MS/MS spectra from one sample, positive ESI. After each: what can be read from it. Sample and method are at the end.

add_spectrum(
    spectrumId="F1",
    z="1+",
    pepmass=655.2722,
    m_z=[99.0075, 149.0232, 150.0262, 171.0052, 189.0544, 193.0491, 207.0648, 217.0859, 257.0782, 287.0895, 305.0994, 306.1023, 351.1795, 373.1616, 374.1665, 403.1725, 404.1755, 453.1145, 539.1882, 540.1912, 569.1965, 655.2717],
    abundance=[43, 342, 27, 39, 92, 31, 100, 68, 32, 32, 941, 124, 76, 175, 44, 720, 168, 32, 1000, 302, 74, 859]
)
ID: Likely formula C33H44O12 ([M+Na]+, ion C33H44NaO12+). It comes off at 1081 s.
Peak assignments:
- 99.0075 C4H3O3+
- 149.0232 C8H5O3+
- 189.0544 C11H9O3+
- 207.0648 C11H11O4+
- 217.0859 C13H13O3+
- 305.0994 C14H18NaO6+
- 351.1795 C19H27O6+
- 373.1616 C19H26NaO6+
- 403.1725 C20H28NaO7+
- 539.1882 C27H32NaO10+
- 655.2717 C33H44NaO12+ precursor

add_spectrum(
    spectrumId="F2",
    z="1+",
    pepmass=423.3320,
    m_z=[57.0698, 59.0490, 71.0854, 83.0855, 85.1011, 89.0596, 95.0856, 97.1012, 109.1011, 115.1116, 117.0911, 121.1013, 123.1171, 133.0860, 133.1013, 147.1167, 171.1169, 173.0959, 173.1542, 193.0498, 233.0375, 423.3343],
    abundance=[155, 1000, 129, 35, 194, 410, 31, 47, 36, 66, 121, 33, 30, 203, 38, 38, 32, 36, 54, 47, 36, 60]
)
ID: Likely formula C22H46O7 ([M+H]+, ion C22H47O7+). Likely class: Organooxygen compounds. It comes off at 1068 s.
Peak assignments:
- 57.0698 C4H9+
- 59.0490 C3H7O+
- 71.0854 C5H11+
- 85.1011 C6H13+
- 89.0596 C4H9O2+
- 97.1012 C7H13+
- 115.1116 C7H15O+
- 117.0911 C6H13O2+
- 133.0860 C6H13O3+
- 173.1542 C10H21O2+
- 423.3343 C22H47O7+ precursor

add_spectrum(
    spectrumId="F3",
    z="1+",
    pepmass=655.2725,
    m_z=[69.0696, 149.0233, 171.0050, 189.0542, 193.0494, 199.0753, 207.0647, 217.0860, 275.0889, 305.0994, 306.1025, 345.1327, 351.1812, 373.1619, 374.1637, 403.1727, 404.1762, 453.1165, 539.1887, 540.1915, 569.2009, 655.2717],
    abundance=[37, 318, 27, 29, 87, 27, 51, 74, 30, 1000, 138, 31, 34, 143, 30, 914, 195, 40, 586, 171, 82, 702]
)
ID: Likely formula C33H44O12 ([M+Na]+, ion C33H44NaO12+). It comes off at 1082 s.
Peak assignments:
- 149.0233 C8H5O3+
- 193.0494 C10H9O4+
- 207.0647 C11H11O4+
- 217.0860 C13H13O3+
- 305.0994 C14H18NaO6+
- 373.1619 C19H26NaO6+
- 403.1727 C20H28NaO7+
- 539.1887 C27H32NaO10+
- 655.2717 C33H44NaO12+ precursor

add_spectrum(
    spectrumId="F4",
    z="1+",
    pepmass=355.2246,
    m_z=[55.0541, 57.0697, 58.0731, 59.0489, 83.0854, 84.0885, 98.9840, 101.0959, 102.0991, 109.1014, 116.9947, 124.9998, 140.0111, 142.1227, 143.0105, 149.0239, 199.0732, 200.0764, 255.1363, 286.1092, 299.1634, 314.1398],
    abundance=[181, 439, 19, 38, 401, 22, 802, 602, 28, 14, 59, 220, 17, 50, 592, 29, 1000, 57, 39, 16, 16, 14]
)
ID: Likely formula C16H35O6P ([M+H]+, ion C16H36O6P+). Likely class: Organic phosphoric acids and derivatives. It comes off at 1117 s.
Structure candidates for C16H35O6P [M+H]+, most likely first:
- CCCCOCCOP(=O)(OCCCC)OCCOCCCC (in silico) 0.22
- not listed 0.78
Peak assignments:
- 55.0541 C4H7+
- 57.0697 C4H9+
- 83.0854 C6H11+
- 98.9840 H4O4P+
- 101.0959 C6H13O+
- 124.9998 C2H6O4P+
- 143.0105 C2H8O5P+
- 199.0732 C6H16O5P+

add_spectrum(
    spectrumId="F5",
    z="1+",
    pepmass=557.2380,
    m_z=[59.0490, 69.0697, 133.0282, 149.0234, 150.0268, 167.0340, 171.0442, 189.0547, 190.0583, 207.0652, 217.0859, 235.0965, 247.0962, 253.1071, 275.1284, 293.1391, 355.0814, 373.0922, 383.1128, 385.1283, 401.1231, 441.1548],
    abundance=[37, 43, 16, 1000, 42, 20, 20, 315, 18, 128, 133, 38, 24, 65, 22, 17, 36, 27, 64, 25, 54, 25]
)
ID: Ion formula probably C30H37O10+. It comes off at 1057 s.
Peak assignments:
- 69.0697 C5H9+
- 149.0234 C8H5O3+
- 189.0547 C11H9O3+
- 207.0652 C11H11O4+
- 217.0859 C13H13O3+
- 253.1071 C13H17O5+
- 383.1128 C21H19O7+
- 401.1231 C21H21O8+

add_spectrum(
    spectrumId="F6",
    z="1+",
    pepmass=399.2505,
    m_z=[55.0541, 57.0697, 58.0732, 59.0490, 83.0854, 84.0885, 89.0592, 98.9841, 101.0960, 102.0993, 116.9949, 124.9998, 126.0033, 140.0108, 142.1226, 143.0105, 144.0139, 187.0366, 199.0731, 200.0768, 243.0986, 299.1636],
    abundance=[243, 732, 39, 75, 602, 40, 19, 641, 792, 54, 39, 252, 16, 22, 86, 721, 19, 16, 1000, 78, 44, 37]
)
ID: [M+H]+ of Tri(butoxyethyl)phosphate (C18H39O7P); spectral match. CCCCOCCOP(=O)(OCCOCCCC)OCCOCCCC. Class: Organic acids and derivatives > Organic phosphoric acids and derivatives. It comes off at 1130 s.
Peak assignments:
- 55.0541 C4H7+
- 57.0697 C4H9+
- 59.0490 C3H7O+
- 83.0854 C6H11+
- 89.0592 C4H9O2+
- 98.9841 H4O4P+
- 101.0960 C6H13O+
- 124.9998 C2H6O4P+
- 143.0105 C2H8O5P+
- 199.0731 C6H16O5P+
- 243.0986 C8H20O6P+

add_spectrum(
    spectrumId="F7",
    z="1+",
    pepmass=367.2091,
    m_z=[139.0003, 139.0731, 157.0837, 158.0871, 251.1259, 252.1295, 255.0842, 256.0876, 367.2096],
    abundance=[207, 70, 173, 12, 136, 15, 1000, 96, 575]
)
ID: Likely formula C18H32O6 ([M+Na]+, ion C18H32NaO6+). Likely class: Fatty Acyls. It comes off at 1096 s.
Peak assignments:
- 139.0003 C4H4NaO4+
- 139.0731 C6H12NaO2+
- 157.0837 C6H14NaO3+
- 251.1259 C12H20NaO4+
- 255.0842 C10H16NaO6+
- 367.2096 C18H32NaO6+ precursor

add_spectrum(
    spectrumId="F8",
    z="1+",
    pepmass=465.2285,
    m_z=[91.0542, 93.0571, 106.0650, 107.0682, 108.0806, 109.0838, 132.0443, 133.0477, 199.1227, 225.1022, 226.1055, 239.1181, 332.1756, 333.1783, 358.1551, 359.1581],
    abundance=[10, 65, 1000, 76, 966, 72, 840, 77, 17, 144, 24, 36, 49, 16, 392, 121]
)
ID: Likely formula C29H28N4O2 ([M+H]+, ion C29H29N4O2+). Likely class: Benzene and substituted derivatives. It comes off at 1121 s.
Structure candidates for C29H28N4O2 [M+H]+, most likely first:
- Cc1ccc(NC(=O)Nc2ccc(Cc3ccc(NC(=O)Nc4ccc(C)cc4)cc3)cc2)cc1 0.30
- Cc1cccc(NC(=O)Nc2ccc(Cc3ccc(NC(=O)Nc4cccc(C)c4)cc3)cc2)c1 0.22
- Cc1ccccc1NC(=O)Nc1ccc(Cc2ccc(NC(=O)Nc3ccccc3C)cc2)cc1 0.07
- not listed 0.41
Peak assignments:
- 106.0650 C7H8N+
- 108.0806 C7H10N+
- 132.0443 C8H6NO+
- 225.1022 C14H13N2O+
- 332.1756 C21H22N3O+
- 358.1551 C22H20N3O2+

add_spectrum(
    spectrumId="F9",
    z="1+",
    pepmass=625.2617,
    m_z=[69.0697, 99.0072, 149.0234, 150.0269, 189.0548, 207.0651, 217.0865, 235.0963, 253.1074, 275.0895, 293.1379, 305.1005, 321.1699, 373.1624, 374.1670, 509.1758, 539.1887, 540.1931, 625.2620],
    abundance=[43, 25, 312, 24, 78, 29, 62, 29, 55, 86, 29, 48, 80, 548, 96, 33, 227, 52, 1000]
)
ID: Likely formula C32H42O11 ([M+Na]+, ion C32H42NaO11+). It comes off at 1108 s.
Peak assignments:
- 69.0697 C5H9+
- 99.0072 C4H3O3+
- 149.0234 C8H5O3+
- 189.0548 C11H9O3+
- 207.0651 C11H11O4+
- 217.0865 C13H13O3+
- 235.0963 C13H15O4+
- 253.1074 C13H17O5+
- 275.0895 C13H16NaO5+
- 293.1379 C16H21O5+
- 305.1005 C14H18NaO6+
- 321.1699 C18H25O5+
- 373.1624 C19H26NaO6+
- 539.1887 C27H32NaO10+ (C5H10O lost)
- 625.2620 C32H42NaO11+ precursor

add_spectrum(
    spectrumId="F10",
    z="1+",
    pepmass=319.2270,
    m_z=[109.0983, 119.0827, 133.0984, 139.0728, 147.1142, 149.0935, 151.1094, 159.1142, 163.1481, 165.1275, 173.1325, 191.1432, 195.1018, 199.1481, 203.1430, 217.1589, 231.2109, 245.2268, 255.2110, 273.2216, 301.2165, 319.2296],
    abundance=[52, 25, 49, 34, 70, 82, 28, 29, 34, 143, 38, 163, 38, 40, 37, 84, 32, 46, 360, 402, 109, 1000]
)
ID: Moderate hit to Steviol, C=C1CC23CCC4C(C)(C(=O)O)CCCC4(C)C2CCC1(O)C3; C20H30O3 as [M+H]+. The formula is firmer than the structure. Belongs to Lipids and lipid-like molecules / Prenol lipids. It comes off at 1115 s.
Peak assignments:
- 165.1275 C11H17O+
- 173.1325 C13H17+
- 191.1432 C13H19O+
- 199.1481 C15H19+
- 203.1430 C14H19O+
- 231.2109 C17H27+ (C3H4O3 lost)
- 255.2110 C19H27+ (CH2O2 + H2O lost)
- 273.2216 C19H29O+ (CH2O2 lost)
- 301.2165 C20H29O2+ (H2O lost)
- 319.2296 C20H31O3+ precursor

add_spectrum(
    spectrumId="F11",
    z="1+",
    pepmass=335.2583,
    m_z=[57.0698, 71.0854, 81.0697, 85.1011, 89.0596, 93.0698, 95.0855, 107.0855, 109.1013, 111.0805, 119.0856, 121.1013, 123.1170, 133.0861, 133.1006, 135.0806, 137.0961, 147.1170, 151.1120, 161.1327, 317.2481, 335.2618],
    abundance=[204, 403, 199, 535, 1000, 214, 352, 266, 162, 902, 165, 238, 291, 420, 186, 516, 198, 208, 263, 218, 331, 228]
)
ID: Likely formula C21H34O3 ([M+H]+, ion C21H35O3+). It comes off at 1068 s.
Peak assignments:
- 57.0698 C4H9+
- 71.0854 C5H11+
- 81.0697 C6H9+
- 85.1011 C6H13+
- 93.0698 C7H9+
- 95.0855 C7H11+
- 107.0855 C8H11+
- 109.1013 C8H13+
- 111.0805 C7H11O+
- 119.0856 C9H11+
- 121.1013 C9H13+
- 123.1170 C9H15+
- 133.1006 C10H13+
- 135.0806 C9H11O+
- 137.0961 C9H13O+
- 147.1170 C11H15+
- 151.1120 C10H15O+
- 161.1327 C12H17+
- 317.2481 C21H33O2+ (H2O lost)
- 335.2618 C21H35O3+ precursor

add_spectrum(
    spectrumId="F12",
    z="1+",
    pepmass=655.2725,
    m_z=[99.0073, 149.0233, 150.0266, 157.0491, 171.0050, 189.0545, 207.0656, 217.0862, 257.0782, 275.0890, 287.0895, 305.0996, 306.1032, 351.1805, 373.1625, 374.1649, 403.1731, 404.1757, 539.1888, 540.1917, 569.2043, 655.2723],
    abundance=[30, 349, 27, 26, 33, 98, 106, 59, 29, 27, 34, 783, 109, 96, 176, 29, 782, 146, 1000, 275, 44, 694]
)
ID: Likely formula C33H44O12 ([M+Na]+, ion C33H44NaO12+). It comes off at 1091 s.
Peak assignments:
- 149.0233 C8H5O3+
- 189.0545 C11H9O3+
- 207.0656 C11H11O4+
- 217.0862 C13H13O3+
- 305.0996 C14H18NaO6+
- 351.1805 C19H27O6+
- 373.1625 C19H26NaO6+
- 403.1731 C20H28NaO7+
- 539.1888 C27H32NaO10+
- 655.2723 C33H44NaO12+ precursor

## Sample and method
Source given for the study: environmental samples
Acquired on: Q Exactive
Study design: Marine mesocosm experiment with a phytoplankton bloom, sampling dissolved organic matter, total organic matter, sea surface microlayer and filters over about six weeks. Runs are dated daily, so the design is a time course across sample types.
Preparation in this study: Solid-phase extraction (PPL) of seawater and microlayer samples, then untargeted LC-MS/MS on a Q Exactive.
Material: filter
Extract: solid-phase extraction (PPL)
Setting: seaspray mesocosm
Study: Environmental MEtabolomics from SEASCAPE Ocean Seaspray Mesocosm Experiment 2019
